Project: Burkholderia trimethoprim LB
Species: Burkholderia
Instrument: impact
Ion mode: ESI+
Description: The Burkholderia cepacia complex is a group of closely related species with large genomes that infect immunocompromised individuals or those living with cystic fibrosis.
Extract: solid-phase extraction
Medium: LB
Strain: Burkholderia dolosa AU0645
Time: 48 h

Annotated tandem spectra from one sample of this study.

{"Spectrum": 1, "PrecursorMz": 286.1758, "RtS": 63, "ChargeState": "1+", "peaks": [[70.064, 0.89, "C4H8N+"], [86.096, 0.08, "C5H12N+"], [127.086, 0.88, "C6H11N2O+"], [155.081, 1.00, "C7H11N2O2+"], [156.085, 0.07], [229.155, 0.36, "C11H21N2O3+ loss of C2H3NO"], [230.158, 0.05], [240.170, 0.07, "C12H22N3O2+ loss of CH2O2"], [269.150, 0.09, "C13H21N2O4+ loss of NH3"], [286.176, 0.52, "precursor"]]}
Result: C13H24N3O4+; most likely C13H23N3O4 as [M+H]+. No structure assigned. Class: Polypeptides. Confidence 0.99.

{"Spectrum": 2, "PrecursorMz": 561.2878, "RtS": 68, "ChargeState": "1+", "peaks": [[72.080, 0.40, "C4H10N+"], [86.097, 0.22, "C5H12N+"], [197.092, 0.23, "C9H13N2O3+"], [214.119, 0.87, "C9H16N3O3+"], [216.099, 0.22], [229.154, 0.27, "C11H21N2O3+"], [244.094, 0.27, "C11H16O6+•"], [343.162, 0.48, "C14H23N4O6+"], [456.245, 0.55, "C20H34N5O7+"], [561.287, 1.00, "precursor"]]}
Result: C23H41N6O10+; most likely C23H40N6O10 as [M+H]+. No structure assigned. Class: Carboxylic acids and derivatives. Confidence 0.95.

{"Spectrum": 3, "PrecursorMz": 259.1109, "RtS": 90, "ChargeState": "1+", "peaks": [[70.064, 0.45, "C4H8N+"], [98.060, 0.24, "C5H8NO+"], [107.049, 1.00, "C7H7O+"], [113.071, 0.19, "C5H9N2O+"], [119.049, 0.15, "C8H7O+"], [120.081, 0.57], [136.076, 1.00, "C8H10NO+"], [154.074, 0.28, "C7H10N2O2+•"], [155.082, 0.25, "C7H11N2O2+"], [259.113, 0.18, "precursor"]]}
Result: Formula only (level 4): ion C11H19N2O3S+; adduct uncertain.
